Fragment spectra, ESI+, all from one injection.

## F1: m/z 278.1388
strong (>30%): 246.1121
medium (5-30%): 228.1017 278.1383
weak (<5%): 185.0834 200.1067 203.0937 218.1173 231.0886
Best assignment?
C15H20NO4+; most likely C15H19NO4 as [M+H]+. No structure assigned. Confidence 0.88. Elutes at 4.1 min.
Peak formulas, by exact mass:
228.1017 C14H14NO2+ (loss of CH6O2)
246.1121 C14H16NO3+ (loss of CH4O)
278.1383 C15H20NO4+ precursor

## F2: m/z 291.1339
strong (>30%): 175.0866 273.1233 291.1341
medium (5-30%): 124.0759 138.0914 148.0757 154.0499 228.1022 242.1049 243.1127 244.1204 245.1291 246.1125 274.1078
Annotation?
C15H19N2O4+; most likely C15H18N2O4 as [M+H]+. No structure assigned. Confidence 0.83. Elutes at 4.4 min.
Peak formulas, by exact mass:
124.0759 C7H10NO+ (loss of C8H9NO3)
138.0914 C8H12NO+ (loss of C7H7NO3)
148.0757 C9H10NO+ (loss of C6H9NO3)
154.0499 C7H8NO3+ (loss of C8H11NO)
175.0866 C10H11N2O+ (loss of C5H8O3)
228.1022 C14H14NO2+ (loss of CH5NO2)
242.1049 C14H14N2O2+•
243.1127 C14H15N2O2+ (loss of CH4O2)
244.1204 C14H16N2O2+•
245.1291 C14H17N2O2+ (loss of CH2O2)
246.1125 C14H16NO3+ (loss of CH3NO)
273.1233 C15H17N2O3+ (loss of H2O)
274.1078 C15H16NO4+ (loss of NH3)
291.1341 C15H19N2O4+ precursor

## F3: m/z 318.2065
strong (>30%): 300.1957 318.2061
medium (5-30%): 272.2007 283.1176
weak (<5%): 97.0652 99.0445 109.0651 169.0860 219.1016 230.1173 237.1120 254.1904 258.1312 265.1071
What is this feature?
Ion formula C19H28NO3+; adduct and structure open. Confidence 1.00. Elutes at 4.2 min.
Peak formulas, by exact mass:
169.0860 C9H13O3+ (loss of C10H15N)
272.2007 C18H26NO+ (loss of CH2O2)
300.1957 C19H26NO2+ (loss of H2O)
318.2061 C19H28NO3+ precursor

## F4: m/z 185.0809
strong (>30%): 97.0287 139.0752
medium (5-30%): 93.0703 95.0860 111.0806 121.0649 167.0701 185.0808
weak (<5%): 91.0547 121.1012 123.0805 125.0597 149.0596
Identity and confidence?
Ion formula C9H13O4+; adduct and structure open. Confidence 0.99. Elutes at 4.1 min.
Peak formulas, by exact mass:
93.0703 C7H9+ (loss of C2H4O4)
95.0860 C7H11+ (loss of C2H2O4)
97.0287 C5H5O2+ (loss of C4H8O2)
111.0806 C7H11O+ (loss of C2H2O3)
121.0649 C8H9O+ (loss of CH2O2 + H2O)
139.0752 C8H11O2+ (loss of CH2O2)
149.0596 C9H9O2+ (loss of 2 H2O)
167.0701 C9H11O3+ (loss of H2O)
185.0808 C9H13O4+ precursor

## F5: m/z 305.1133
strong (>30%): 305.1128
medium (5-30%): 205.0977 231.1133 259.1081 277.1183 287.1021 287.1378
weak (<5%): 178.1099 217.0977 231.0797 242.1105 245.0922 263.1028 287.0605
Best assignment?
Ion formula C15H17N2O5+; adduct and structure open. Confidence 0.99. Elutes at 4.1 min.
Peak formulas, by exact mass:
178.1099 C10H14N2O+•
205.0977 C11H13N2O2+ (loss of C4H4O3)
217.0977 C12H13N2O2+ (loss of C3H4O3)
231.1133 C13H15N2O2+ (loss of C2H2O3)
245.0922 C13H13N2O3+ (loss of C2H4O2)
259.1081 C14H15N2O3+ (loss of CH2O2)
263.1028 C13H15N2O4+ (loss of C2H2O)
277.1183 C14H17N2O4+ (loss of CO)
287.1021 C15H15N2O4+ (loss of H2O)
305.1128 C15H17N2O5+ precursor

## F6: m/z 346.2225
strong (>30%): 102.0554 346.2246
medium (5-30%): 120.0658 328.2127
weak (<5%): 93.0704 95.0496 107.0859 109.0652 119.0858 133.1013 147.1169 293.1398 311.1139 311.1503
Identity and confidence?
C17H32NO6+; most likely C17H31NO6 as [M+H]+. No structure assigned. Confidence 0.73. Elutes at 4.4 min.
Peak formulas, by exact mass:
93.0704 C7H9+
95.0496 C6H7O+
102.0554 C4H8NO2+
107.0859 C8H11+
109.0652 C7H9O+
119.0858 C9H11+
120.0658 C4H10NO3+
147.1169 C11H15+ (loss of C6H17NO6)
328.2127 C17H30NO5+ (loss of H2O)
346.2246 C17H32NO6+ precursor

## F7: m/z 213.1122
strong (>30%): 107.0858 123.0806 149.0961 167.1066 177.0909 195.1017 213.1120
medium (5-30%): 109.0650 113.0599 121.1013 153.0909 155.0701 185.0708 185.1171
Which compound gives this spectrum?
C11H17O4+; most likely C11H16O4 as [M+H]+. No structure assigned. Confidence 0.70. Elutes at 4.3 min.
Peak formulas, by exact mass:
107.0858 C8H11+ (loss of C3H6O4)
109.0650 C7H9O+ (loss of C4H8O3)
113.0599 C6H9O2+ (loss of C5H8O2)
153.0909 C9H13O2+ (loss of C2H4O2)
155.0701 C8H11O3+ (loss of C3H6O)
167.1066 C10H15O2+ (loss of CH2O2)
177.0909 C11H13O2+ (loss of 2 H2O)
185.1171 C10H17O3+ (loss of CO)
195.1017 C11H15O3+ (loss of H2O)
213.1120 C11H17O4+ precursor

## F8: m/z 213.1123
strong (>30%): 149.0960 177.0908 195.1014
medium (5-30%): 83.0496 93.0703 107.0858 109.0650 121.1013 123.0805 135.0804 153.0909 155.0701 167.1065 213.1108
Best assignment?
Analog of Loliolide (CC1(C)CC(O)CC2(C)OC(=O)C=C12); mass difference +15.9949, +O. So [M+H]+ of C11H16O4. The link is tentative. Elutes at 4.2 min.
Peak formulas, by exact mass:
83.0496 C5H7O+ (loss of C6H10O3)
93.0703 C7H9+ (loss of C4H8O4)
107.0858 C8H11+ (loss of C3H6O4)
109.0650 C7H9O+ (loss of C4H8O3)
153.0909 C9H13O2+ (loss of C2H4O2)
167.1065 C10H15O2+ (loss of CH2O2)
177.0908 C11H13O2+ (loss of 2 H2O)
195.1014 C11H15O3+ (loss of H2O)
213.1108 C11H17O4+ precursor

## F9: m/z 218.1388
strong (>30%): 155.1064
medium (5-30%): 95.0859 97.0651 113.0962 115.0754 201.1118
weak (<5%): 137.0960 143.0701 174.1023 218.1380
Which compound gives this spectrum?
Ion formula C10H20NO4+; adduct and structure open. Confidence 1.00. Elutes at 4.4 min.
Peak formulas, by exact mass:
95.0859 C7H11+ (loss of C3H9NO4)
97.0651 C6H9O+ (loss of C4H11NO3)
113.0962 C7H13O+ (loss of C3H7NO3)
115.0754 C6H11O2+ (loss of C4H9NO2)
143.0701 C7H11O3+ (loss of C3H9NO)
155.1064 C9H15O2+ (loss of CH5NO2)
201.1118 C10H17O4+ (loss of NH3)
218.1380 C10H20NO4+ precursor

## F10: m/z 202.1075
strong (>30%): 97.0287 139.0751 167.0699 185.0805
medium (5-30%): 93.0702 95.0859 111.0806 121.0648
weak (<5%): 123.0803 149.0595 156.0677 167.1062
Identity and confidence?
C9H16NO4+; most likely C9H12O4 as [M+NH4]+. No structure assigned. Confidence 0.91. Elutes at 4.0 min.
Peak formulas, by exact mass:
93.0702 C7H9+ (loss of C2H7NO4)
95.0859 C7H11+ (loss of C2H5NO4)
97.0287 C5H5O2+ (loss of C4H11NO2)
111.0806 C7H11O+ (loss of C2H5NO3)
121.0648 C8H9O+ (loss of CH7NO3)
139.0751 C8H11O2+ (loss of CH5NO2)
167.0699 C9H11O3+ (loss of H2O + NH3)
185.0805 C9H13O4+ (loss of NH3)

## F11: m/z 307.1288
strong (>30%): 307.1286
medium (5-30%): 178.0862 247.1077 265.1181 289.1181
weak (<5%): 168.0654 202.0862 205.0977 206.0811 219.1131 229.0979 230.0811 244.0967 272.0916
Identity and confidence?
Ion formula C15H19N2O5+; adduct and structure open. Confidence 0.98. Elutes at 4.1 min.
Peak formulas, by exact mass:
168.0654 C8H10NO3+ (loss of C7H9NO2)
178.0862 C10H12NO2+ (loss of C5H7NO3)
202.0862 C12H12NO2+ (loss of C3H7NO3)
205.0977 C11H13N2O2+ (loss of C4H6O3)
206.0811 C11H12NO3+ (loss of C4H7NO2)
219.1131 C12H15N2O2+ (loss of C3H4O3)
229.0979 C13H13N2O2+ (loss of C2H6O3)
230.0811 C13H12NO3+ (loss of C2H7NO2)
244.0967 C14H14NO3+ (loss of CH5NO2)
247.1077 C13H15N2O3+ (loss of C2H4O2)
265.1181 C13H17N2O4+ (loss of C2H2O)
272.0916 C15H14NO4+ (loss of H2O + NH3)
289.1181 C15H17N2O4+ (loss of H2O)
307.1286 C15H19N2O5+ precursor

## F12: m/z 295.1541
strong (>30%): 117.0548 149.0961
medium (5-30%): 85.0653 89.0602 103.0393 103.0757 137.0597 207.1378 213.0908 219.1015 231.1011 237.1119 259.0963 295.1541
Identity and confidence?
C16H23O5+; most likely C16H22O5 as [M+H]+. No structure assigned. Confidence 0.85. Elutes at 4.3 min.
Peak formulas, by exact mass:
85.0653 C5H9O+
89.0602 C4H9O2+
103.0393 C4H7O3+ (loss of C12H16O2)
103.0757 C5H11O2+ (loss of C11H12O3)
117.0548 C5H9O3+ (loss of C11H14O2)
137.0597 C8H9O2+ (loss of C8H14O3)
207.1378 C13H19O2+ (loss of C3H4O3)
213.0908 C14H13O2+ (loss of C2H10O3)
219.1015 C13H15O3+ (loss of C3H8O2)
231.1011 C14H15O3+ (loss of C2H8O2)
237.1119 C13H17O4+ (loss of C3H6O)
295.1541 C16H23O5+ precursor

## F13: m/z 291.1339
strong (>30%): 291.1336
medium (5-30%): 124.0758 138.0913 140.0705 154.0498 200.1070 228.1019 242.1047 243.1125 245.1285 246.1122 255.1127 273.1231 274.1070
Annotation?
C15H19N2O4+; most likely C15H18N2O4 as [M+H]+. No structure assigned. Confidence 0.81. Elutes at 4.1 min.
Peak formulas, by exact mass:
124.0758 C7H10NO+ (loss of C8H9NO3)
138.0913 C8H12NO+ (loss of C7H7NO3)
140.0705 C7H10NO2+ (loss of C8H9NO2)
154.0498 C7H8NO3+ (loss of C8H11NO)
200.1070 C13H14NO+ (loss of C2H5NO3)
228.1019 C14H14NO2+ (loss of CH5NO2)
242.1047 C14H14N2O2+•
243.1125 C14H15N2O2+ (loss of CH4O2)
245.1285 C14H17N2O2+ (loss of CH2O2)
246.1122 C14H16NO3+ (loss of CH3NO)
255.1127 C15H15N2O2+ (loss of 2 H2O)
273.1231 C15H17N2O3+ (loss of H2O)
274.1070 C15H16NO4+ (loss of NH3)
291.1336 C15H19N2O4+ precursor

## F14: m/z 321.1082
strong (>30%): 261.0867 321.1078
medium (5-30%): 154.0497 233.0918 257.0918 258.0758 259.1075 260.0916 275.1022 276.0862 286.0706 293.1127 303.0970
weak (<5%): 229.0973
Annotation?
Ion formula C15H17N2O6+; adduct and structure open. Confidence 0.99. Elutes at 4.2 min.
Peak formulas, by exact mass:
154.0497 C7H8NO3+ (loss of C8H9NO3)
229.0973 C13H13N2O2+ (loss of C2H4O4)
233.0918 C12H13N2O3+ (loss of C3H4O3)
257.0918 C14H13N2O3+ (loss of CH2O2 + H2O)
258.0758 C14H12NO4+ (loss of CH5NO2)
259.1075 C14H15N2O3+ (loss of CH2O3)
260.0916 C14H14NO4+ (loss of CH3NO2)
261.0867 C13H13N2O4+ (loss of C2H4O2)
275.1022 C14H15N2O4+ (loss of CH2O2)
276.0862 C14H14NO5+ (loss of CH3NO)
286.0706 C15H12NO5+ (loss of H2O + NH3)
293.1127 C14H17N2O5+ (loss of CO)
303.0970 C15H15N2O5+ (loss of H2O)
321.1078 C15H17N2O6+ precursor

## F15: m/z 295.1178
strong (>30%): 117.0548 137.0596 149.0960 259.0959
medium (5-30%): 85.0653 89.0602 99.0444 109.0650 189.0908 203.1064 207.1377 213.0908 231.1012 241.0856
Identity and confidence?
Ion formula C15H19O6+; adduct and structure open. Confidence 1.00. Elutes at 4.3 min.
Peak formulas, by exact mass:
85.0653 C5H9O+
89.0602 C4H9O2+
99.0444 C5H7O2+ (loss of C10H12O4)
109.0650 C7H9O+ (loss of C8H10O5)
117.0548 C5H9O3+ (loss of C10H10O3)
137.0596 C8H9O2+ (loss of C7H10O4)
189.0908 C12H13O2+ (loss of C3H6O4)
203.1064 C13H15O2+ (loss of C2H4O4)
207.1377 C13H19O2+ (loss of C2O4)
213.0908 C14H13O2+ (loss of CH6O4)
231.1012 C14H15O3+ (loss of CH2O2 + H2O)
241.0856 C15H13O3+ (loss of 3 H2O)
259.0959 C15H15O4+ (loss of 2 H2O)

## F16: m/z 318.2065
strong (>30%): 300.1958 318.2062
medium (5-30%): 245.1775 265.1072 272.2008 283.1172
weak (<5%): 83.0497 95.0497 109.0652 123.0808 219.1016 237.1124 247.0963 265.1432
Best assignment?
Ion formula C19H28NO3+; adduct and structure open. Confidence 1.00. Elutes at 4.1 min.
Peak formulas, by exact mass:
95.0497 C6H7O+
109.0652 C7H9O+
219.1016 C13H15O3+ (loss of C6H13N)
245.1775 C16H23NO+•
272.2008 C18H26NO+ (loss of CH2O2)
300.1958 C19H26NO2+ (loss of H2O)
318.2062 C19H28NO3+ precursor

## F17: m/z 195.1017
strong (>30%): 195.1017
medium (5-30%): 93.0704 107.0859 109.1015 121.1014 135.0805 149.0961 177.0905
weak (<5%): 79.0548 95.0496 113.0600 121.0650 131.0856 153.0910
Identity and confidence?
Ion formula C11H15O3+; adduct and structure open. Confidence 1.00. Elutes at 4.3 min.
Peak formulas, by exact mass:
79.0548 C6H7+ (loss of C5H8O3)
93.0704 C7H9+ (loss of C4H6O3)
95.0496 C6H7O+ (loss of C5H8O2)
107.0859 C8H11+ (loss of C3H4O3)
109.1015 C8H13+ (loss of C3H2O3)
113.0600 C6H9O2+ (loss of C5H6O)
121.0650 C8H9O+ (loss of C3H6O2)
131.0856 C10H11+ (loss of CH2O2 + H2O)
153.0910 C9H13O2+ (loss of C2H2O)
177.0905 C11H13O2+ (loss of H2O)
195.1017 C11H15O3+ precursor

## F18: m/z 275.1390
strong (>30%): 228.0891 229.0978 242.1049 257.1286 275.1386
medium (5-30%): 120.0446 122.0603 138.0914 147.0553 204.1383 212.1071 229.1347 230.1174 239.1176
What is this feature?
C15H19N2O3+; most likely C15H18N2O3 as [M+H]+. No structure assigned. Confidence 0.73. Elutes at 4.3 min.
Peak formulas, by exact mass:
120.0446 C7H6NO+ (loss of C8H13NO2)
122.0603 C7H8NO+ (loss of C8H11NO2)
138.0914 C8H12NO+ (loss of C7H7NO2)
147.0553 C8H7N2O+ (loss of C7H12O2)
204.1383 C13H18NO+ (loss of C2HNO2)
212.1071 C14H14NO+ (loss of CH5NO2)
228.0891 C13H12N2O2+•
229.0978 C13H13N2O2+ (loss of C2H6O)
229.1347 C14H17N2O+ (loss of CH2O2)
230.1174 C14H16NO2+ (loss of CH3NO)
239.1176 C15H15N2O+ (loss of 2 H2O)
242.1049 C14H14N2O2+•
257.1286 C15H17N2O2+ (loss of H2O)
275.1386 C15H19N2O3+ precursor

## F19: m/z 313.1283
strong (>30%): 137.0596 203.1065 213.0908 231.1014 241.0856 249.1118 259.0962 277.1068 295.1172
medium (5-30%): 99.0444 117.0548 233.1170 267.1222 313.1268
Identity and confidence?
C15H21O7+; most likely C15H20O7 as [M+H]+. No structure assigned. Confidence 0.97. Elutes at 4.3 min.
Peak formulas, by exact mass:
99.0444 C5H7O2+
117.0548 C5H9O3+ (loss of C10H12O4)
137.0596 C8H9O2+ (loss of C7H12O5)
203.1065 C13H15O2+ (loss of C2H6O5)
213.0908 C14H13O2+ (loss of CH8O5)
231.1014 C14H15O3+ (loss of CH6O4)
233.1170 C14H17O3+ (loss of CH4O4)
241.0856 C15H13O3+ (loss of H8O4)
249.1118 C14H17O4+ (loss of CH2O2 + H2O)
259.0962 C15H15O4+ (loss of 3 H2O)
267.1222 C14H19O5+ (loss of CH2O2)
277.1068 C15H17O5+ (loss of 2 H2O)
295.1172 C15H19O6+ (loss of H2O)
313.1268 C15H21O7+ precursor

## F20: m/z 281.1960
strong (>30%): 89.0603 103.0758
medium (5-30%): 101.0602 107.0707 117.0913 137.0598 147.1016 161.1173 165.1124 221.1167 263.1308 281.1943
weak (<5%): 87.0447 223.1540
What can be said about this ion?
C13H29O6+; most likely C13H28O6 as [M+H]+. No structure assigned. Class: Organooxygen compounds. Confidence 0.98. Elutes at 4.3 min.
Peak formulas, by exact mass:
87.0447 C4H7O2+ (loss of C9H22O4)
89.0603 C4H9O2+ (loss of C9H20O4)
101.0602 C5H9O2+ (loss of C8H20O4)
103.0758 C5H11O2+ (loss of C8H18O4)
107.0707 C4H11O3+ (loss of C9H18O3)
117.0913 C6H13O2+ (loss of C7H16O4)
137.0598 C8H9O2+ (loss of C5H20O4)
147.1016 C7H15O3+ (loss of C6H14O3)
161.1173 C8H17O3+ (loss of C5H12O3)
165.1124 C7H17O4+ (loss of C6H12O2)
223.1540 C10H23O5+ (loss of C3H6O)
281.1943 C13H29O6+ precursor

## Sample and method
Species named by the depositors: Bacillariophyta
Acquired on: Q Exactive
Preparation in this study: Culture extracts concentrated by PPL solid-phase extraction; analysed on a Q Exactive LC-MS.
Sample: extract: PPL solid-phase extraction
Project: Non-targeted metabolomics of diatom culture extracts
Keywords: Diatom, Exometabolome, Environmental Metabolomics
